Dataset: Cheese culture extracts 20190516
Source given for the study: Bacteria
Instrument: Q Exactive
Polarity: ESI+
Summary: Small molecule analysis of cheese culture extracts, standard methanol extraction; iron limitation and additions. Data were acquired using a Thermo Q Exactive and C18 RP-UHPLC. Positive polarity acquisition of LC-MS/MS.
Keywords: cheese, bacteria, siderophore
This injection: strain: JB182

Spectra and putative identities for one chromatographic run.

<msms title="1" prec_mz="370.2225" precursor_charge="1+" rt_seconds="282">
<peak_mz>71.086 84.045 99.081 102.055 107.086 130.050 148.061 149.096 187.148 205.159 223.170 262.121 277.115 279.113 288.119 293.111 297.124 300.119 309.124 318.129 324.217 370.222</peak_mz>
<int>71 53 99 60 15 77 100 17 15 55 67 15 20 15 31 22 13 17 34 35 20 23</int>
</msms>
Ion formula C19H32NO6+; adduct and structure open.
Peak assignments: 370.222 C19H32NO6+ precursor; 324.217 C18H30NO4+ (loss of CH2O2); 223.170 C14H23O2+ (loss of C5H9NO4); 205.159 C14H21O+ (loss of C5H11NO5); 187.148 C14H19+ (loss of C5H13NO6); 149.096 C10H13O+; 148.061 C5H10NO4+; 130.050 C5H8NO3+; 107.086 C8H11+; 102.055 C4H8NO2+; 99.081 C6H11O+; 84.045 C4H6NO+; 71.086 C5H11+

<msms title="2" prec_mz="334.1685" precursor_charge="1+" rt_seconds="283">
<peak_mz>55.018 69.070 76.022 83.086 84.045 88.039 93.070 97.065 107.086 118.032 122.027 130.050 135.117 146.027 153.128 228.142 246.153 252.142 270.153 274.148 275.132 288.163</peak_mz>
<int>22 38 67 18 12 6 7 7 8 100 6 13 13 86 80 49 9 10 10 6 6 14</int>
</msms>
Likely formula C15H27NO5S ([M+H]+, ion C15H28NO5S+).
Peak assignments: 288.163 C14H26NO3S+ (loss of CH2O2); 275.132 C13H23O4S+ (loss of C2H5NO); 274.148 C13H24NO3S+ (loss of C2H4O2); 270.153 C14H24NO2S+ (loss of CH2O2 + H2O); 252.142 C14H22NOS+ (loss of CH6O4); 246.153 C12H24NO2S+ (loss of C3H4O3); 228.142 C12H22NOS+ (loss of C3H6O4); 153.128 C10H17O+ (loss of C5H11NO4S); 146.027 C5H8NO2S+ (loss of C10H20O3); 135.117 C10H15+ (loss of C5H13NO5S); 130.050 C5H8NO3+; 122.027 C3H8NO2S+; 118.032 C4H8NOS+; 107.086 C8H11+; 97.065 C6H9O+; 93.070 C7H9+; 88.039 C3H6NO2+; 84.045 C4H6NO+; 83.086 C6H11+; 76.022 C2H6NS+; 69.070 C5H9+; 55.018 C3H3O+
Structure candidates for C15H27NO5S [M+H]+, most likely first: 0.11 CCCCCCCC(CC(=O)O)SCC(NC(C)=O)C(=O)O (in silico); 0.04 CCCCCCCC(O)CC(=O)SCC(NC(C)=O)C(=O)O (in silico); 0.85 other

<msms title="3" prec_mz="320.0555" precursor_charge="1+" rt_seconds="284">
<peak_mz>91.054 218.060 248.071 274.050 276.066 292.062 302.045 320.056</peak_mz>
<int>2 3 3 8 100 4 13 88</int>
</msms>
Likely formula C18H9NO5 ([M+H]+, ion C18H10NO5+).
Peak assignments: 320.056 C18H10NO5+ precursor; 276.066 C17H10NO3+ (loss of CO2)

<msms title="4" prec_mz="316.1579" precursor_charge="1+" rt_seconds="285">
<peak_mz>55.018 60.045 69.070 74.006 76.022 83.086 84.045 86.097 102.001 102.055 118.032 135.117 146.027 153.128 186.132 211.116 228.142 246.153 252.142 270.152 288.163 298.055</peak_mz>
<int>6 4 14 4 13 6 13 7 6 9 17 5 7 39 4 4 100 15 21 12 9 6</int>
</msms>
Ion formula C15H26NO4S+; adduct and structure open.
Peak assignments: 288.163 C14H26NO3S+ (loss of CO); 270.152 C14H24NO2S+ (loss of CH2O2); 252.142 C14H22NOS+ (loss of CH2O2 + H2O); 246.153 C12H24NO2S+ (loss of C3H2O2); 228.142 C12H22NOS+ (loss of C3H4O3); 211.116 C12H19OS+ (loss of C3H7NO3); 186.132 C10H20NS+ (loss of C5H6O4); 153.128 C10H17O+ (loss of C5H9NO3S); 146.027 C5H8NO2S+ (loss of C10H18O2); 135.117 C10H15+ (loss of C5H11NO4S); 118.032 C4H8NOS+ (loss of C11H18O3); 102.055 C4H8NO2+; 102.001 C3H4NOS+; 86.097 C5H12N+; 84.045 C4H6NO+; 83.086 C6H11+; 76.022 C2H6NS+; 74.006 C2H4NS+; 69.070 C5H9+; 60.045 C2H6NO+; 55.018 C3H3O+

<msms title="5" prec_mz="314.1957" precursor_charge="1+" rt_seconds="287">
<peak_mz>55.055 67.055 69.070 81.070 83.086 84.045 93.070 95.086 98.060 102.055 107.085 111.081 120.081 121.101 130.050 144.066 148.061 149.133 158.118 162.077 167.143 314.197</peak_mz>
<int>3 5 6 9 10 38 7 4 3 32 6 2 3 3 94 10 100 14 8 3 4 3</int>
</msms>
Ion formula C16H28NO5+; adduct and structure open.
Peak assignments: 314.197 C16H28NO5+ precursor; 158.118 C8H16NO2+ (loss of C8H12O3); 149.133 C11H17+ (loss of C5H11NO5); 148.061 C5H10NO4+ (loss of C11H18O); 144.066 C6H10NO3+ (loss of C10H18O2); 130.050 C5H8NO3+ (loss of C11H20O2); 107.085 C8H11+; 102.055 C4H8NO2+; 93.070 C7H9+; 84.045 C4H6NO+; 83.086 C6H11+; 81.070 C6H9+; 69.070 C5H9+; 67.055 C5H7+

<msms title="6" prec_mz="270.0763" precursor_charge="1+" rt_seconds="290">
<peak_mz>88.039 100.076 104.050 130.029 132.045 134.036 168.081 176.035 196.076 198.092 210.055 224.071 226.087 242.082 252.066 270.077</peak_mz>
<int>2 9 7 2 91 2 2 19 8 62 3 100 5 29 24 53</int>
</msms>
Ion formula C15H12NO4+; adduct and structure open.
Peak assignments: 270.077 C15H12NO4+ precursor; 252.066 C15H10NO3+ (loss of H2O); 242.082 C14H12NO3+ (loss of CO); 226.087 C14H12NO2+ (loss of CO2); 224.071 C14H10NO2+ (loss of CH2O2); 198.092 C13H12NO+ (loss of C2O3); 196.076 C13H10NO+ (loss of C2H2O3); 176.035 C9H6NO3+ (loss of C6H6O); 132.045 C8H6NO+ (loss of C7H6O3); 104.050 C7H6N+ (loss of C8H6O4)

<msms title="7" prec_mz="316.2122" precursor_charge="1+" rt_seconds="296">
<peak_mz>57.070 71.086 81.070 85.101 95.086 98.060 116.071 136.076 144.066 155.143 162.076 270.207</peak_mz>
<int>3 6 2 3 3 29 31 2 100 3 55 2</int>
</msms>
Neutral formula C16H29NO5 ([M+H]+); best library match aminoadipic-acid-C10:0, SMILES CCCCCCCCCC(=O)NC(CCCC(=O)O)C(=O)O.
Peak assignments: 270.207 C15H28NO3+ (loss of CH2O2); 162.076 C6H12NO4+ from *NC(CCCC(=O)O)C(=O)O; 155.143 C10H19O+ from *C(=O)CCCCCCCCC; 144.066 C6H10NO3+ (loss of C10H20O2); 116.071 C5H10NO2+; 98.060 C5H8NO+; 95.086 C7H11+; 85.101 C6H13+ from *CCCCCC; 81.070 C6H9+; 71.086 C5H11+ from *CCCCC; 57.070 C4H9+ from *CCCC

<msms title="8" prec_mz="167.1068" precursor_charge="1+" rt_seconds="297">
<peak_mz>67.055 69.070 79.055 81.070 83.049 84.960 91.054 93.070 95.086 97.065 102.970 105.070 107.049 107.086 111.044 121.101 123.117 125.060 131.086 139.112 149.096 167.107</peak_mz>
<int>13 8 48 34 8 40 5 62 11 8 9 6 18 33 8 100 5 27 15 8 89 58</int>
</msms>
Ion formula C10H15O2+; adduct and structure open.
Peak assignments: 167.107 C10H15O2+ precursor; 149.096 C10H13O+ (loss of H2O); 139.112 C9H15O+ (loss of CO); 131.086 C10H11+ (loss of 2 H2O); 125.060 C7H9O2+ (loss of C3H6); 123.117 C9H15+ (loss of CO2); 121.101 C9H13+ (loss of CH2O2); 111.044 C6H7O2+ (loss of C4H8); 107.086 C8H11+ (loss of C2H4O2); 107.049 C7H7O+ (loss of C3H8O); 105.070 C8H9+ (loss of C2H6O2); 97.065 C6H9O+ (loss of C4H6O); 95.086 C7H11+ (loss of C3H4O2); 93.070 C7H9+ (loss of C3H6O2); 91.054 C7H7+ (loss of C3H8O2); 83.049 C5H7O+ (loss of C5H8O); 81.070 C6H9+ (loss of C4H6O2); 79.055 C6H7+ (loss of C4H8O2); 69.070 C5H9+ (loss of C5H6O2); 67.055 C5H7+ (loss of C5H8O2)

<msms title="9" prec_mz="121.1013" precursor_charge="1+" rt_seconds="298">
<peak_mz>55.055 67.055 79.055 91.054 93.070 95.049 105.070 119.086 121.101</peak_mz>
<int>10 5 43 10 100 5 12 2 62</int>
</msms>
Ion formula C9H13+; adduct and structure open.
Peak assignments: 121.101 C9H13+ precursor; 105.070 C8H9+ (loss of CH4); 93.070 C7H9+ (loss of C2H4); 91.054 C7H7+ (loss of C2H6); 79.055 C6H7+ (loss of C3H6); 67.055 C5H7+ (loss of C4H6); 55.055 C4H7+ (loss of C5H6)

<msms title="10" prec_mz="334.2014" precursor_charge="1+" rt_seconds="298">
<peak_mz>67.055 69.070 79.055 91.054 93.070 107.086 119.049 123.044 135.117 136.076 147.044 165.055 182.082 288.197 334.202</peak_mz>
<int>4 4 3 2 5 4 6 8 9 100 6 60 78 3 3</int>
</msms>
Likely formula C19H27NO4 ([M+H]+, ion C19H28NO4+).
Peak assignments: 334.202 C19H28NO4+ precursor; 182.082 C9H12NO3+ (loss of C10H16O); 165.055 C9H9O3+ (loss of C10H19NO); 147.044 C9H7O2+ (loss of C10H21NO2); 136.076 C8H10NO+ (loss of C11H18O3); 135.117 C10H15+ (loss of C9H13NO4); 123.044 C7H7O2+; 119.049 C8H7O+; 93.070 C7H9+; 69.070 C5H9+; 67.055 C5H7+

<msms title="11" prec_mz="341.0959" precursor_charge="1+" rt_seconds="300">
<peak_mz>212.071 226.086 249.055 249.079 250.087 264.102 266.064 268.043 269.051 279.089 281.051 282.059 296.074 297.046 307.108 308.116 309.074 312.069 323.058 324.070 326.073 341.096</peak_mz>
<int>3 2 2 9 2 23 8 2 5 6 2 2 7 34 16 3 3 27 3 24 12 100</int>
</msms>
Likely formula C18H16N2O3S ([M+H]+, ion C18H17N2O3S+).
Peak assignments: 341.096 C18H17N2O3S+ precursor; 326.073 C17H14N2O3S+•; 324.070 C18H14NO3S+ (loss of NH3); 312.069 C17H14NO3S+ (loss of CH3N); 307.108 C18H15N2O3+ (loss of H2S); 297.046 C16H11NO3S+•; 296.074 C17H14NO2S+ (loss of CH3NO); 282.059 C16H12NO2S+ (loss of C2H5NO); 279.089 C17H13NO3+•; 269.051 C15H11NO2S+•; 268.043 C15H10NO2S+ (loss of C3H7NO); 266.064 C16H12NOS+ (loss of C2H5NO2); 264.102 C17H14NO2+ (loss of CH3NOS); 250.087 C16H12NO2+ (loss of C2H5NOS); 249.079 C16H11NO2+•; 249.055 C16H9O3+ (loss of C2H8N2S); 226.086 C14H12NO2+ (loss of C4H5NOS); 212.071 C13H10NO2+ (loss of C5H7NOS)

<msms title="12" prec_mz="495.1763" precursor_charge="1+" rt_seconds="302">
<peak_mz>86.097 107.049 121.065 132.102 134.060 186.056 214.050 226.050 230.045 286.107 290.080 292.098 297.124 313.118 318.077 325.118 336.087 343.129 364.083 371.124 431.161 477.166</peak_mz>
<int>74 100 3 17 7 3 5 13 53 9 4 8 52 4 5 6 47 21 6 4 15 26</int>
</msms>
Tentative composition C26H27N2O8+.
Peak assignments: 477.166 C26H25N2O7+ (loss of H2O); 431.161 C25H23N2O5+ (loss of CH2O2 + H2O); 371.124 C19H19N2O6+ (loss of C7H8O2); 364.083 C20H14NO6+ (loss of C6H13NO2); 343.129 C18H19N2O5+ (loss of C8H8O3); 336.087 C19H14NO5+ (loss of C7H13NO3); 325.118 C18H17N2O4+ (loss of C8H10O4); 318.077 C19H12NO4+ (loss of C7H15NO4); 313.118 C17H17N2O4+ (loss of C9H10O4); 297.124 C17H17N2O3+ (loss of C9H10O5); 292.098 C18H14NO3+; 286.107 C16H16NO4+; 230.045 C12H8NO4+; 226.050 C13H8NO3+; 214.050 C12H8NO3+; 134.060 C8H8NO+; 132.102 C6H14NO2+; 107.049 C7H7O+; 86.097 C5H12N+

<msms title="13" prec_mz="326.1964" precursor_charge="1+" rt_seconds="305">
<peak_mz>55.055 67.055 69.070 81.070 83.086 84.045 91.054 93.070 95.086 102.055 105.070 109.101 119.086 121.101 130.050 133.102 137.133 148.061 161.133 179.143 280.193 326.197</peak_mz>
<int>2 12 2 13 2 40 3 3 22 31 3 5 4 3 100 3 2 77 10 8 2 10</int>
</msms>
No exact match. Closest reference: 3-hydroxylauroyl glutamic acid, CCCCCCCCCC(O)CC(=O)NC(CCC(=O)O)C(=O)O ([M+H-H2O]+ 328.2118), shifted by -2.0157 (-H2). Ion formula C17H28NO5+.
Peak assignments: 326.197 C17H28NO5+ precursor; 179.143 C12H19O+ (loss of C5H9NO4); 161.133 C12H17+ (loss of C5H11NO5); 148.061 C5H10NO4+ (loss of C12H18O); 133.102 C10H13+ (loss of C7H15NO5); 130.050 C5H8NO3+ (loss of C12H20O2); 121.101 C9H13+; 119.086 C9H11+; 109.101 C8H13+; 105.070 C8H9+; 102.055 C4H8NO2+; 95.086 C7H11+; 93.070 C7H9+; 91.054 C7H7+; 84.045 C4H6NO+; 83.086 C6H11+; 81.070 C6H9+; 69.070 C5H9+; 67.055 C5H7+; 55.055 C4H7+

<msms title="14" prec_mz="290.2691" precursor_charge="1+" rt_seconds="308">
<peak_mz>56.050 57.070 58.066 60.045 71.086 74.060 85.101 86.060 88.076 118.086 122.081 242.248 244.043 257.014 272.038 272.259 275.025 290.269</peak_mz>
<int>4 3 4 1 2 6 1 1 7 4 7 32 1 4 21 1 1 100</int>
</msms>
Ion formula C16H36NO3+; adduct and structure open. Class: Organonitrogen compounds.
Peak assignments: 290.269 C16H36NO3+ precursor; 272.259 C16H34NO2+ (loss of H2O); 242.248 C15H32NO+ (loss of CH4O2); 122.081 C4H12NO3+ (loss of C12H24); 118.086 C5H12NO2+ (loss of C11H24O); 88.076 C4H10NO+; 74.060 C3H8NO+; 71.086 C5H11+; 58.066 C3H8N+; 57.070 C4H9+; 56.050 C3H6N+
Structure candidates for C16H35NO3 [M+H]+, most likely first: 0.49 N,N-bis(2-hydroxyethyl)dodecan-1-amine oxide, CCCCCCCCCCCC[N+]([O-])(CCO)CCO; 0.51 other

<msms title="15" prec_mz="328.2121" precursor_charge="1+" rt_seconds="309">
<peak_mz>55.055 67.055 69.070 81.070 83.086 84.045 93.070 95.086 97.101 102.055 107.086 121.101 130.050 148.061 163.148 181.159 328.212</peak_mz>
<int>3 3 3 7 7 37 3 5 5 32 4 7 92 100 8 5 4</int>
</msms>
Ion formula C17H30NO5+; adduct and structure open.
Peak assignments: 328.212 C17H30NO5+ precursor; 181.159 C12H21O+ (loss of C5H9NO4); 163.148 C12H19+ (loss of C5H11NO5); 148.061 C5H10NO4+ (loss of C12H20O); 130.050 C5H8NO3+ (loss of C12H22O2); 121.101 C9H13+; 107.086 C8H11+; 102.055 C4H8NO2+; 97.101 C7H13+; 95.086 C7H11+; 84.045 C4H6NO+; 83.086 C6H11+; 81.070 C6H9+

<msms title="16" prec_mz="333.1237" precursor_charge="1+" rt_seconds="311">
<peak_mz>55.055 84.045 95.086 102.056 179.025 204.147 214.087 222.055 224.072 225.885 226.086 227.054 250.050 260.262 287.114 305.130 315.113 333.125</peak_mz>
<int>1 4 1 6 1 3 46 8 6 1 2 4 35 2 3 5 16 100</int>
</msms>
Ion formula C20H17N2O3+; adduct and structure open.
Peak assignments: 333.125 C20H17N2O3+ precursor; 315.113 C20H15N2O2+ (loss of H2O); 305.130 C19H17N2O2+ (loss of CO); 250.050 C15H8NO3+ (loss of C5H9N); 226.086 C14H12NO2+ (loss of C6H5NO); 224.072 C14H10NO2+ (loss of C6H7NO); 222.055 C14H8NO2+ (loss of C6H9NO); 214.087 C13H12NO2+ (loss of C7H5NO); 102.056 C4H8NO2+; 84.045 C4H6NO+

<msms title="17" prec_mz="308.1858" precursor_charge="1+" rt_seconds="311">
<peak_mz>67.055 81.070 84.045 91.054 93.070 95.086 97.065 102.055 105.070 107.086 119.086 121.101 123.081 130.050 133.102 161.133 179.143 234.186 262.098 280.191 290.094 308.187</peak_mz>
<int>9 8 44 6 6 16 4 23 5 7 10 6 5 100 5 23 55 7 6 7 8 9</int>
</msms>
Ion formula C17H26NO4+; adduct and structure open.
Peak assignments: 308.187 C17H26NO4+ precursor; 280.191 C16H26NO3+ (loss of CO); 234.186 C15H24NO+ (loss of C2H2O3); 179.143 C12H19O+ (loss of C5H7NO3); 161.133 C12H17+ (loss of C5H9NO4); 133.102 C10H13+ (loss of C7H13NO4); 130.050 C5H8NO3+ (loss of C12H18O); 123.081 C8H11O+ (loss of C9H15NO3); 121.101 C9H13+ (loss of C8H13NO4); 119.086 C9H11+ (loss of C8H15NO4); 107.086 C8H11+; 105.070 C8H9+; 102.055 C4H8NO2+; 97.065 C6H9O+; 95.086 C7H11+; 93.070 C7H9+; 91.054 C7H7+; 84.045 C4H6NO+; 81.070 C6H9+; 67.055 C5H7+

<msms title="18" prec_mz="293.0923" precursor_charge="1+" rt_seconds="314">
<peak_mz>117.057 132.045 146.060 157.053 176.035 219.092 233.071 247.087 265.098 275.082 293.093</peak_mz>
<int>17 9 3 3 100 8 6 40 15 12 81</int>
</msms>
Likely formula C17H12N2O3 ([M+H]+, ion C17H13N2O3+). Class: Indoles and derivatives.
Peak assignments: 293.093 C17H13N2O3+ precursor; 275.082 C17H11N2O2+ (loss of H2O); 265.098 C16H13N2O2+ (loss of CO); 247.087 C16H11N2O+ (loss of CH2O2); 233.071 C15H9N2O+ (loss of C2H4O2); 219.092 C15H11N2+ (loss of C2H2O3); 176.035 C9H6NO3+ (loss of C8H7N); 132.045 C8H6NO+ (loss of C9H7NO2); 117.057 C8H7N+•

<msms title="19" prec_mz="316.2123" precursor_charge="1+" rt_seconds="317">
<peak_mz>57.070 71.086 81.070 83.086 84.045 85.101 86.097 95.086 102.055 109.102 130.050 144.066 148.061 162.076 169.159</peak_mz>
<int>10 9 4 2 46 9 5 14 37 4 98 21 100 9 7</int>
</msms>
Putatively Glu-C11:0 (C16H29NO5, [M+H]+): CCCCCCCCCCC(=O)NC(CCC(=O)O)C(=O)O Chain isomers are possible.
Peak assignments: 169.159 C11H21O+ (loss of C5H9NO4); 148.061 C5H10NO4+ (loss of C11H20O); 130.050 C5H8NO3+ (loss of C11H22O2); 109.102 C8H13+; 102.055 C4H8NO2+; 95.086 C7H11+; 85.101 C6H13+; 84.045 C4H6NO+; 83.086 C6H11+; 81.070 C6H9+; 71.086 C5H11+; 57.070 C4H9+

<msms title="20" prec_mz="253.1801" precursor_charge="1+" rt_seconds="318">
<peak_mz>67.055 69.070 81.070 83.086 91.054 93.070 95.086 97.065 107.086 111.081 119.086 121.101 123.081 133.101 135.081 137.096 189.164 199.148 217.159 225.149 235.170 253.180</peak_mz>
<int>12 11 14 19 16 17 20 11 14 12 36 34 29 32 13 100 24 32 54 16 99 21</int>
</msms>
Ion formula C15H25O3+; adduct and structure open.
Peak assignments: 253.180 C15H25O3+ precursor; 235.170 C15H23O2+ (loss of H2O); 225.149 C13H21O3+ (loss of C2H4); 217.159 C15H21O+ (loss of 2 H2O); 199.148 C15H19+ (loss of 3 H2O); 189.164 C14H21+ (loss of CH2O2 + H2O); 137.096 C9H13O+ (loss of C6H12O2); 135.081 C9H11O+ (loss of C6H14O2); 133.101 C10H13+ (loss of C5H12O3); 123.081 C8H11O+ (loss of C7H14O2); 121.101 C9H13+ (loss of C6H12O3); 119.086 C9H11+ (loss of C6H14O3); 111.081 C7H11O+ (loss of C8H14O2); 107.086 C8H11+ (loss of C7H14O3); 97.065 C6H9O+ (loss of C9H16O2); 95.086 C7H11+ (loss of C8H14O3); 93.070 C7H9+ (loss of C8H16O3); 91.054 C7H7+ (loss of C8H18O3); 83.086 C6H11+ (loss of C9H14O3); 81.070 C6H9+ (loss of C9H16O3); 69.070 C5H9+ (loss of C10H16O3); 67.055 C5H7+ (loss of C10H18O3)
Structure candidates for C15H24O3 [M+H]+, most likely first: 0.25 3-Methyl-5-propyl-2-furanheptanoic acid, CCCc1cc(C)c(CCCCCCC(=O)O)o1; 0.03 8-[(1R,5R)-5-ethyl-4-oxocyclopent-2-en-1-yl]octanoic acid, CCC1C(=O)C=CC1CCCCCCCC(=O)O; 0.03 9-(3,5-dimethylfuran-2-yl)-nonanoic acid, Cc1cc(C)c(CCCCCCCCC(=O)O)o1; 0.69 other

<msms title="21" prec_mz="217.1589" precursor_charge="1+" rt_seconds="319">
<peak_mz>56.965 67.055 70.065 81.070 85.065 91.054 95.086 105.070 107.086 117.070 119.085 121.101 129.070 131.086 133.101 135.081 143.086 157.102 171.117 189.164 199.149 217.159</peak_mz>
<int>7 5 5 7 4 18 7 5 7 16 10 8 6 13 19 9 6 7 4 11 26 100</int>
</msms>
Formula only (level 4): ion C15H21O+; adduct uncertain. Possibly an in-source product of 20.
Peak assignments: 217.159 C15H21O+ precursor; 199.149 C15H19+ (loss of H2O); 189.164 C14H21+ (loss of CO); 171.117 C13H15+ (loss of C2H6O); 157.102 C12H13+ (loss of C3H8O); 143.086 C11H11+ (loss of C4H10O); 135.081 C9H11O+ (loss of C6H10); 133.101 C10H13+ (loss of C5H8O); 131.086 C10H11+ (loss of C5H10O); 129.070 C10H9+ (loss of C5H12O); 121.101 C9H13+ (loss of C6H8O); 119.085 C9H11+ (loss of C6H10O); 117.070 C9H9+ (loss of C6H12O); 107.086 C8H11+ (loss of C7H10O); 105.070 C8H9+ (loss of C7H12O); 95.086 C7H11+ (loss of C8H10O); 91.054 C7H7+ (loss of C8H14O); 85.065 C5H9O+ (loss of C10H12); 81.070 C6H9+ (loss of C9H12O); 67.055 C5H7+ (loss of C10H14O)

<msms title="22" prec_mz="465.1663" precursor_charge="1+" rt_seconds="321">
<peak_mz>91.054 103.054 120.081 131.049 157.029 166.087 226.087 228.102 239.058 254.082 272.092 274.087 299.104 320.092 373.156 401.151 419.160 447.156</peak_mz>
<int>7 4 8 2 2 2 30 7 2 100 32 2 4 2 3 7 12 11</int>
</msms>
Likely formula C25H24N2O7 ([M+H]+, ion C25H25N2O7+). Class: Carboxylic acids and derivatives.
Peak assignments: 447.156 C25H23N2O6+ (loss of H2O); 419.160 C24H23N2O5+ (loss of CH2O2); 401.151 C24H21N2O4+ (loss of CH2O2 + H2O); 272.092 C15H14NO4+ (loss of C10H11NO3); 254.082 C15H12NO3+; 228.102 C14H14NO2+; 226.087 C14H12NO2+; 120.081 C8H10N+; 103.054 C8H7+; 91.054 C7H7+

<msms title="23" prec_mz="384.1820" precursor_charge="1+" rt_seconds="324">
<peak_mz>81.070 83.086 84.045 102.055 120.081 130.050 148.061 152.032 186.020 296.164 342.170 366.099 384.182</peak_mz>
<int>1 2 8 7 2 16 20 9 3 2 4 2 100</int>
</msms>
Likely formula C17H31NO5S ([M+Na]+, ion C17H31NNaO5S+). This ion alone may not settle the call.
Peak assignments: 384.182 C17H31NNaO5S+ precursor; 152.032 C5H7NNaO3+; 148.061 C5H10NO4+; 130.050 C5H8NO3+; 120.081 C8H10N+; 102.055 C4H8NO2+; 84.045 C4H6NO+; 83.086 C6H11+; 81.070 C6H9+

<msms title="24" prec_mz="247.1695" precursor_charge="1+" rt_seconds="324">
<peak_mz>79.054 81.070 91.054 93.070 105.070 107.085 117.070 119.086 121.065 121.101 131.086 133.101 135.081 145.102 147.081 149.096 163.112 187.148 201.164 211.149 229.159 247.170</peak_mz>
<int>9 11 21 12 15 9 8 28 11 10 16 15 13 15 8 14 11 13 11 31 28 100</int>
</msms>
Precursor ion composition C16H23O2+; no structure assigned.
Peak assignments: 247.170 C16H23O2+ precursor; 229.159 C16H21O+ (loss of H2O); 211.149 C16H19+ (loss of 2 H2O); 201.164 C15H21+ (loss of CH2O2); 187.148 C14H19+ (loss of C2H4O2); 163.112 C11H15O+ (loss of C5H8O); 149.096 C10H13O+ (loss of C6H10O); 147.081 C10H11O+ (loss of C6H12O); 145.102 C11H13+ (loss of C5H10O2); 135.081 C9H11O+ (loss of C7H12O); 133.101 C10H13+ (loss of C6H10O2); 131.086 C10H11+ (loss of C6H12O2); 121.101 C9H13+ (loss of C7H10O2); 121.065 C8H9O+ (loss of C8H14O); 119.086 C9H11+ (loss of C7H12O2); 117.070 C9H9+ (loss of C7H14O2); 107.085 C8H11+ (loss of C8H12O2); 105.070 C8H9+ (loss of C8H14O2); 93.070 C7H9+ (loss of C9H14O2); 91.054 C7H7+ (loss of C9H16O2); 81.070 C6H9+ (loss of C10H14O2); 79.054 C6H7+ (loss of C10H16O2)

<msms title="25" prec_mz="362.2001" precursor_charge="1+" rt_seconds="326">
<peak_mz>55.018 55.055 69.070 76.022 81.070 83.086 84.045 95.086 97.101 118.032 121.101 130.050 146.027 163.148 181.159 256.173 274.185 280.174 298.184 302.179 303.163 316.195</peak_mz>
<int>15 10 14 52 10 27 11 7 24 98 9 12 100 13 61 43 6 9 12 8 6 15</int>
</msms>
Likely formula C17H31NO5S ([M+H]+, ion C17H32NO5S+).
Peak assignments: 316.195 C16H30NO3S+ (loss of CH2O2); 303.163 C15H27O4S+ (loss of C2H5NO); 302.179 C15H28NO3S+ (loss of C2H4O2); 298.184 C16H28NO2S+ (loss of CH2O2 + H2O); 280.174 C16H26NOS+ (loss of CH6O4); 274.185 C14H28NO2S+ (loss of C3H4O3); 256.173 C14H26NOS+ (loss of C3H6O4); 181.159 C12H21O+ (loss of C5H11NO4S); 163.148 C12H19+ (loss of C5H13NO5S); 146.027 C5H8NO2S+; 130.050 C5H8NO3+; 121.101 C9H13+; 118.032 C4H8NOS+; 97.101 C7H13+; 95.086 C7H11+; 84.045 C4H6NO+; 83.086 C6H11+; 81.070 C6H9+; 76.022 C2H6NS+; 69.070 C5H9+; 55.055 C4H7+; 55.018 C3H3O+
Structure candidates for C17H31NO5S [M+H]+, most likely first: 0.11 CCCCCCCCCC(CC(=O)O)SCC(NC(C)=O)C(=O)O (in silico); 0.07 CCCCCCCCCC(O)CC(=O)SCC(NC(C)=O)C(=O)O (in silico); 0.82 other
